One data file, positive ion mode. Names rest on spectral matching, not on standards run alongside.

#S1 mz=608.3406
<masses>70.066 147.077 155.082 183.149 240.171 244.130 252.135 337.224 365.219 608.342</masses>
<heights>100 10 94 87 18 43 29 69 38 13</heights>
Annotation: Ion C28H46N7O8+, likely [M+H]+ of C28H45N7O8; structure open. (p = 0.99). It comes off at 2.7 min.
Assigned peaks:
  608.342 precursor
  365.219 C18H29N4O4+
  337.224 C17H29N4O3+
  252.135 C12H18N3O3+
  244.130 C10H18N3O4+
  240.171 C12H22N3O2+
  183.149 C10H19N2O+
  155.082 C7H11N2O2+
  147.077 C5H11N2O3+
  70.066 C4H8N+

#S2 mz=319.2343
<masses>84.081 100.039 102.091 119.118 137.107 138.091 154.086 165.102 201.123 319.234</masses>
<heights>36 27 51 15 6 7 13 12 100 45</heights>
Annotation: Ion C14H31N4O4+, likely [M+H]+ of C14H30N4O4; structure open. (p = 0.93). It comes off at 2.6 min.
Assigned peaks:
  319.234 precursor
  201.123 C9H17N2O3+
  165.102 C9H13N2O+
  154.086 C8H12NO2+
  138.091 C8H12NO+
  137.107 C8H13N2+
  119.118 C5H15N2O+
  102.091 C5H12NO+
  100.039 C4H6NO2+
  84.081 C5H10N+
Ranked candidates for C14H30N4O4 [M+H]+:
  NCCCCCN(O)C(=O)CCC(=O)NCCCCCNO (in silico): 0.17
  NCCCCCN(O)C(=O)CCC(=O)N(O)CCCCCN (in silico): 0.04
  other: 0.79

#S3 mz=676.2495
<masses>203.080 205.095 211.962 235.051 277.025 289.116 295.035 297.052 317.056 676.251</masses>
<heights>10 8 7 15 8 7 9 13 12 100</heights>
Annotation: Unknown. It comes off at 2.4 min.

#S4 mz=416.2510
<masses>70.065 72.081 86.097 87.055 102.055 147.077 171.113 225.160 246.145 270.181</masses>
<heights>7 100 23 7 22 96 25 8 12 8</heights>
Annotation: Ion C18H34N5O6+, likely [M+H]+ of C18H33N5O6; structure open. Likely class: Polypeptides. (p = 0.98). It comes off at 2.1 min.
Assigned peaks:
  270.181 C13H24N3O3+
  246.145 C10H20N3O4+
  225.160 C12H21N2O2+
  171.113 C8H15N2O2+
  147.077 C5H11N2O3+
  102.055 C4H8NO2+
  87.055 C3H7N2O+
  86.097 C5H12N+
  72.081 C4H10N+
  70.065 C4H8N+

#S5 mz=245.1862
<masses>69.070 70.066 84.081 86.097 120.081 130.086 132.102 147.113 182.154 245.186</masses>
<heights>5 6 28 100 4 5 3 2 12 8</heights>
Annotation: [M+H]+ of C12H24N2O3. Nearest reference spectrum Leucylleucine, CC(C)CC(N)C(=O)NC(CC(C)C)C(=O)O; the fit is partial, so an isomer is as likely. Could also be H-Leu-Ile-OH (CCC(C)C(NC(=O)C(N)CC(C)C)C(=O)O). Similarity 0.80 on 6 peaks. It comes off at 2.0 min.
Assigned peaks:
  245.186 precursor
  132.102 C6H14NO2+
  120.081 C8H10N+
  86.097 C5H12N+
  84.081 C5H10N+
  70.066 C4H8N+

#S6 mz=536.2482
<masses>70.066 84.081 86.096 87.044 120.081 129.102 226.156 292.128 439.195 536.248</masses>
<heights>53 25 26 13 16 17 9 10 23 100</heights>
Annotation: Ion C26H35N5NaO6+, likely [M+Na]+ of C26H35N5O6; structure open. This ion alone may not settle the call. (p = 0.93). It comes off at 2.7 min.
Assigned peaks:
  536.248 precursor
  439.195 C21H28N4NaO5+
  292.128 C12H19N3NaO4+
  129.102 C6H13N2O+
  120.081 C8H10N+
  87.044 C4H7O2+
  86.096 C5H12N+
  84.081 C5H10N+
  70.066 C4H8N+

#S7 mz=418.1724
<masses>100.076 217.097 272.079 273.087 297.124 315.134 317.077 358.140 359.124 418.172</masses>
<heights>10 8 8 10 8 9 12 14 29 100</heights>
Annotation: Ion C19H24N5O6+, likely [M+H]+ of C19H23N5O6; structure open. (p = 0.92). It comes off at 2.5 min.
Assigned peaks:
  418.172 precursor
  359.124 C18H19N2O6+
  358.140 C18H20N3O5+
  317.077 C15H13N2O6+
  315.134 C17H19N2O4+
  297.124 C17H17N2O3+
  273.087 C14H13N2O4+
  272.079 C14H12N2O4+•
  217.097 C12H13N2O2+
  100.076 C5H10NO+

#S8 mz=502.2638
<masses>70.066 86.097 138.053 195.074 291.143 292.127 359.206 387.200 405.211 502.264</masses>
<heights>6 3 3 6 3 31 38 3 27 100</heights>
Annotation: Ion C23H37N5NaO6+, likely [M+Na]+ of C23H37N5O6; structure open. (p = 0.98). It comes off at 2.7 min.
Assigned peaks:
  502.264 precursor
  405.211 C18H30N4NaO5+
  387.200 C18H28N4NaO4+
  359.206 C17H28N4NaO3+
  292.127 C12H19N3NaO4+
  291.143 C12H20N4NaO3+
  195.074 C7H12N2NaO3+
  138.053 C5H9NNaO2+
  86.097 C5H12N+
  70.066 C4H8N+
Ranked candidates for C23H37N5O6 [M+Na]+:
  CCC(C)C(NC(=O)C1CCCN1C(=O)CNC(=O)C1CCCN1)C(=O)N1CCCC1C(=O)O: 0.43
  CC(C)CC(NC(=O)C1CCCN1C(=O)CNC(=O)C1CCCN1)C(=O)N1CCCC1C(=O)O (in silico): 0.04
  other: 0.53

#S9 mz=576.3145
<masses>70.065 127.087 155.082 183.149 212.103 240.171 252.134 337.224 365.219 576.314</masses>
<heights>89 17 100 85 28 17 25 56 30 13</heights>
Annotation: Ion C27H42N7O7+, likely [M+H]+ of C27H41N7O7; structure open. (p = 0.90). It comes off at 2.5 min.
Assigned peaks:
  576.314 precursor
  365.219 C18H29N4O4+
  337.224 C17H29N4O3+
  252.134 C12H18N3O3+
  240.171 C12H22N3O2+
  212.103 C9H14N3O3+
  183.149 C10H19N2O+
  155.082 C7H11N2O2+
  127.087 C6H11N2O+
  70.065 C4H8N+

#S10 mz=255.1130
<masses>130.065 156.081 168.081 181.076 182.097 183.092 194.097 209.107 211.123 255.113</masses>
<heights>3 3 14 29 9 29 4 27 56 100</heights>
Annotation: Ion C15H15N2O2+, likely [M+H]+ of C15H14N2O2; structure open. (p = 0.81). It comes off at 2.5 min.
Assigned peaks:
  255.113 precursor
  211.123 C14H15N2+
  209.107 C14H13N2+
  194.097 C14H12N+
  183.092 C12H11N2+
  182.097 C13H12N+
  181.076 C12H9N2+
  168.081 C12H10N+
  156.081 C11H10N+
  130.065 C9H8N+

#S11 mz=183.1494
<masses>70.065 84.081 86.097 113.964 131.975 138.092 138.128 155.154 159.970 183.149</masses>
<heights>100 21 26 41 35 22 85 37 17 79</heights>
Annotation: Composition C10H19N2O+; not identified further. Likely class: Carboxylic acids and derivatives. (p = 0.94). It comes off at 2.5 min.
Assigned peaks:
  183.149 precursor
  155.154 C9H19N2+
  138.128 C9H16N+
  138.092 C8H12NO+
  86.097 C5H12N+
  84.081 C5H10N+
  70.065 C4H8N+

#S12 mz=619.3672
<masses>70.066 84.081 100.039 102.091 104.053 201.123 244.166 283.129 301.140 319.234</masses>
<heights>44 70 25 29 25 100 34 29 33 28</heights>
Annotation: Composition C27H51N6O10+; not identified further. (p = 1.00). It comes off at 2.6 min.
Assigned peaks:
  319.234 C14H31N4O4+
  301.140 C13H21N2O6+
  283.129 C13H19N2O5+
  244.166 C11H22N3O3+
  201.123 C9H17N2O3+
  102.091 C5H12NO+
  100.039 C4H6NO2+
  84.081 C5H10N+
  70.066 C4H8N+

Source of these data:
Organism listed for the study: Bacteria
Acquired on: Q Exactive
Preparation in this study: Methanol extraction of cultures; C18 reversed-phase UHPLC, Thermo Q Exactive, positive polarity data-dependent LC-MS/MS.
Strain: JB182
Data set: Cheese culture extracts 20190516
